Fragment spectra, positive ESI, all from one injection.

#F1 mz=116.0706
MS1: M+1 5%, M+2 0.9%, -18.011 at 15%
Abundant, > 40 %: 70.065 [C4H8N+ loss of CH2O2]; 71.013 [C3H3O2+ loss of C2H7N]; 88.039 [C3H6NO2+ loss of C2H4] | Less abundant, 10–40 %: 116.070 [C5H10NO2+ precursor] | Low abundance, ≤ 10 %: 70.029
Likely formula C5H9NO2 ([M+H]+, ion C5H10NO2+). (p = 0.97). RT = 29.9 min CE 53.

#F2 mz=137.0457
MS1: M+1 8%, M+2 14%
Abundant, > 40 %: 137.046 [C5H5N4O+ precursor] | Less abundant, 10–40 %: 110.035 [C4H4N3O+ loss of HCN]; 119.036 [C5H3N4+ loss of H2O] | Low abundance, ≤ 10 %: 55.030 [C2H3N2+ loss of C3H2N2O]; 63.093; 93.016; 94.040 [C4H4N3+ loss of HNCO]; 102.949
Likely formula C5H4N4O ([M+H]+, ion C5H5N4O+). Class: Imidazopyrimidines. (p = 0.95). RT = 29.5 min CE 53.
Chance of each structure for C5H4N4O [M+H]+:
- 0.49 Hypoxanthine, Oc1ncnc2nc[nH]c12
- 0.14 Allopurinol, Oc1ncnc2n[nH]cc12
- 0.10 1,8-dihydropurin-6-one, O=c1[nH]cnc2c1=NCN=2
- 0.27 other

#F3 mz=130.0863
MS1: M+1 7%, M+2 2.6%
Abundant, > 40 %: 71.013 [C3H3O2+ loss of C3H9N]; 88.039 [C3H6NO2+ loss of C3H6] | Low abundance, ≤ 10 %: 57.070; 70.029 [C3H4NO+ loss of C3H8O]; 74.096 [C4H12N+ loss of C2O2]; 84.081; 85.040
Likely formula C6H11NO2 ([M+H]+, ion C6H12NO2+). (p = 0.95). RT = 30.0 min CE 53.
Chance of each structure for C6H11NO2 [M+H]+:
- 0.09 CC(C)NC(=O)C=CO (in silico)
- 0.03 3-propoxyprop-2-enamide, CCCOC=CC(N)=O
- 0.03 3-hydroxy-N-propylprop-2-enamide, CCCNC(=O)C=CO
- 0.85 other

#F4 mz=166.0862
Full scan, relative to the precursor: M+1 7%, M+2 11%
Abundant, > 40 %: 103.054 [C8H7+ loss of CH5NO2]; 120.081 [C8H10N+ loss of CH2O2] | Less abundant, 10–40 %: 73.911; 99.925
Likely formula C9H11NO2 ([M+H]+, ion C9H12NO2+). (p = 0.93). RT = 30.0 min CE 53.
Chance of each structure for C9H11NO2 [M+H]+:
- 0.34 Phenylalanine, NC(Cc1ccccc1)C(=O)O
- 0.04 Atrolactamide, CC(O)(C(N)=O)c1ccccc1
- 0.62 other

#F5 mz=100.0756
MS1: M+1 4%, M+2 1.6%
Abundant, > 40 %: 61.040; 87.068 | Less abundant, 10–40 %: 72.045 [C3H6NO+ loss of C2H4] | Low abundance, ≤ 10 %: 53.003 [C3HO+ loss of C2H9N]; 58.065 [C3H8N+ loss of C2H2O]; 60.045; 61.029; 70.065 [C4H8N+ loss of CH2O]; 80.085
Ion formula C5H10NO+; adduct and structure open. (p = 0.90). RT = 29.8 min CE 53.

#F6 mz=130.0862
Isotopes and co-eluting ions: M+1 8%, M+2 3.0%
Abundant, > 40 %: 71.013 [C3H3O2+ loss of C3H9N]; 88.039 [C3H6NO2+ loss of C3H6] | Low abundance, ≤ 10 %: 57.070 [C4H9+ loss of C2H3NO2]; 70.029; 74.097 [C4H12N+ loss of C2O2]; 84.081; 85.040
Likely formula C6H11NO2 ([M+H]+, ion C6H12NO2+). (p = 0.95). RT = 29.6 min CE 53.
Chance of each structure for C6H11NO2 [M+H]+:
- 0.09 CC(C)NC(=O)C=CO (in silico)
- 0.03 3-propoxyprop-2-enamide, CCCOC=CC(N)=O
- 0.03 3-hydroxy-N-propylprop-2-enamide, CCCNC(=O)C=CO
- 0.85 other

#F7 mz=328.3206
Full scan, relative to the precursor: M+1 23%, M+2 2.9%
Abundant, > 40 %: 72.081 [C4H10N+]; 328.321 [C20H42NO2+ precursor] | Less abundant, 10–40 %: 70.065 [C4H8N+]; 80.037; 283.262
Ion formula C20H42NO2+; adduct and structure open. (p = 0.99). RT = 29.8 min CE 53.

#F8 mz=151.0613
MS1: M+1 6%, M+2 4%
Abundant, > 40 %: 151.062 [C6H7N4O+ precursor] | Less abundant, 10–40 %: 110.035 [C4H4N3O+ loss of C2H3N] | Low abundance, ≤ 10 %: 55.029 [C2H3N2+ loss of C4H4N2O]; 69.045 [C3H5N2+ loss of C3H2N2O]; 72.937; 79.029 [C4H3N2+ loss of C2H4N2O]; 81.045 [C4H5N2+ loss of C2H2N2O]; 82.040 [C3H4N3+ loss of C3H3NO]; 94.040 [C4H4N3+ loss of C2H3NO]; 108.055 [C5H6N3+ loss of HNCO]; 113.964; 124.050 [C5H6N3O+ loss of HCN]; 133.051 [C6H5N4+ loss of H2O]
Ion formula C6H7N4O+; adduct and structure open. (p = 1.00). RT = 29.8 min CE 53.

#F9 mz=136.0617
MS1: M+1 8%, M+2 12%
Abundant, > 40 %: 136.062 [C5H6N5+ precursor] | Less abundant, 10–40 %: 54.022; 70.950; 119.035 [C5H3N4+ loss of NH3]
Ion formula C5H6N5+; adduct and structure open. (p = 1.00). RT = 29.5 min CE 53.

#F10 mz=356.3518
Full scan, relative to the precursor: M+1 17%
Abundant, > 40 %: 72.081 [C4H10N+]; 92.002; 356.354 [C22H46NO2+ precursor] | Less abundant, 10–40 %: 90.092 [C4H12NO+]; 91.026; 315.745
Ion formula C22H46NO2+; adduct and structure open. (p = 0.95). RT = 29.7 min CE 53.
Chance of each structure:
- 0.11 2-(dimethylamino)ethyl octadecanoate, CCCCCCCCCCCCCCCCCC(=O)OCCN(C)C as [M+H]+
- 0.04 4-aminobutyl octadecanoate, CCCCCCCCCCCCCCCCCC(=O)OCCCCN as [M+H]+
- 0.03 2-hexadecyl-4,4-dimethylmorpholin-4-ium-2-ol, CCCCCCCCCCCCCCCCC1(O)C[N+](C)(C)CCO1 as [M]+
- 0.82 other

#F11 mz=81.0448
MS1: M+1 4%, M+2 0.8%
Abundant, > 40 %: 53.998; 54.034 [C3H4N+ loss of HCN]; 81.045 [C4H5N2+ precursor]
Likely formula C4H4N2 ([M+H]+, ion C4H5N2+). (p = 0.90). RT = 30.2 min CE 53.
Chance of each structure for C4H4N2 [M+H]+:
- 0.30 Pyrimidine, c1cncnc1
- 0.17 Pyrazine, c1cnccn1
- 0.09 Succinonitrile, N#CCCC#N
- 0.08 Pyridazine, c1ccnnc1
- 0.06 cyclobut-3-ene-1,2-diimine, N=c1ccc1=N
- 0.30 other

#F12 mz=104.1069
Abundant, > 40 %: 58.065 [C3H8N+ loss of C2H6O]; 104.107 [C5H14NO+ precursor] | Less abundant, 10–40 %: 60.081 [C3H10N+ loss of C2H4O] | Low abundance, ≤ 10 %: 87.044; 92.004
Ion formula C5H14NO+; adduct and structure open. (p = 1.00). RT = 30.0 min CE 53.

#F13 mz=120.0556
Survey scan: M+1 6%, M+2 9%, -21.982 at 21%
Abundant, > 40 %: 52.019 [C3H2N+ loss of C3H4N2]; 79.029 [C4H3N2+ loss of C2H3N] | Less abundant, 10–40 %: 56.050; 112.044
Ion formula C6H6N3+; adduct and structure open. (p = 0.97). RT = 30.0 min CE 53.

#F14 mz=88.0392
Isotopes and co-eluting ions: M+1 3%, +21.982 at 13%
Abundant, > 40 %: 71.013 [C3H3O2+ loss of NH3] | Less abundant, 10–40 %: 70.065; 88.039 [C3H6NO2+ precursor] | Low abundance, ≤ 10 %: 70.029
Ion formula C3H6NO2+; adduct and structure open. (p = 1.00). RT = 30.1 min CE 53.

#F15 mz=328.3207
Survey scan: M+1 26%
Abundant, > 40 %: 72.081 [C4H10N+]; 328.322 [C20H42NO2+ precursor] | Less abundant, 10–40 %: 57.070 [C4H9+]; 71.085 [C5H11+]; 90.092 [C4H12NO+]; 92.005; 93.121; 111.126; 237.256; 271.904; 283.264 [C18H35O2+ loss of C2H7N] | Low abundance, ≤ 10 %: 51.049
Likely formula C20H41NO2 ([M+H]+, ion C20H42NO2+). (p = 0.93). RT = 29.5 min CE 53.
Chance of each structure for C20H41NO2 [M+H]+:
- 0.16 2-(dimethylamino)ethyl hexadecanoate, CCCCCCCCCCCCCCCC(=O)OCCN(C)C
- 0.09 1-(dimethylamino)ethyl hexadecanoate, CCCCCCCCCCCCCCCC(=O)OC(C)N(C)C
- 0.75 other

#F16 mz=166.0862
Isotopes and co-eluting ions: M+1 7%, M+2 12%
Abundant, > 40 %: 120.081 [C8H10N+ phenylalanine immonium] | Less abundant, 10–40 %: 95.049 [C6H7O+ loss of C3H5NO]; 103.054 [C8H7+ loss of CH5NO2] | Low abundance, ≤ 10 %: 112.135
C9H11NO2, seen as [M+H]+; assigned to Phenylalanine, NC(Cc1ccccc1)C(=O)O. (p = 0.94). RT = 29.6 min CE 53.
Chance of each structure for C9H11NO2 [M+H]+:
- 0.94 Phenylalanine, NC(Cc1ccccc1)C(=O)O
- 0.06 other

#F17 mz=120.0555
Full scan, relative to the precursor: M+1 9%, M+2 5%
Abundant, > 40 %: 52.019 [C3H2N+ loss of C3H4N2]; 79.029 [C4H3N2+ loss of C2H3N] | Less abundant, 10–40 %: 56.050; 74.060; 80.024 [C3H2N3+ loss of C3H4]; 92.002
Ion formula C6H6N3+; adduct and structure open. (p = 0.99). RT = 29.6 min CE 53.

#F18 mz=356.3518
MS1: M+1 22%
Abundant, > 40 %: 72.081 [C4H10N+]; 356.352 [C22H46NO2+ precursor] | Less abundant, 10–40 %: 70.065 [C4H8N+]; 90.091 [C4H12NO+]; 92.003; 224.776
Ion formula C22H46NO2+; adduct and structure open. (p = 0.99). RT = 30.1 min CE 53.
Chance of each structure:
- 0.12 dec-9-enyl dodecanoate, C=CCCCCCCCCOC(=O)CCCCCCCCCCC as [M+NH4]+
- 0.08 N,N-dimethyl-2-[(5-tridecyloxolan-2-yl)methoxy]ethanamine, CCCCCCCCCCCCCC1CCC(COCCN(C)C)O1 as [M+H]+
- 0.03 2-(dimethylamino)ethyl octadecanoate, CCCCCCCCCCCCCCCCCC(=O)OCCN(C)C as [M+H]+
- 0.77 other

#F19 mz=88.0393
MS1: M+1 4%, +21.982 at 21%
Abundant, > 40 %: 71.013 [C3H3O2+ loss of NH3] | Less abundant, 10–40 %: 70.065; 88.039 [C3H6NO2+ precursor]
Ion formula C3H6NO2+; adduct and structure open. (p = 1.00). RT = 29.7 min CE 53.

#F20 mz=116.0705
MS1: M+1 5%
Abundant, > 40 %: 70.065 [C4H8N+ loss of CH2O2]; 71.013 [C3H3O2+ loss of C2H7N]; 88.039 [C3H6NO2+ loss of C2H4] | Less abundant, 10–40 %: 116.071 [C5H10NO2+ precursor] | Low abundance, ≤ 10 %: 62.887; 70.923; 75.978; 97.101
Likely formula C5H9NO2 ([M+H]+, ion C5H10NO2+). (p = 0.97). RT = 29.6 min CE 53.

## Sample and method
Acquired on: Thermo Q Exactive Orbitrap
Run type: pooled QC
Sample metadata: sample source: Quality Control; treatment group: Quality Control; material: Duodenum; chromatography: HILIC; Merck SeQuant ZIC-HILIC (150 x 2.1 mm, 5 µm)
Study: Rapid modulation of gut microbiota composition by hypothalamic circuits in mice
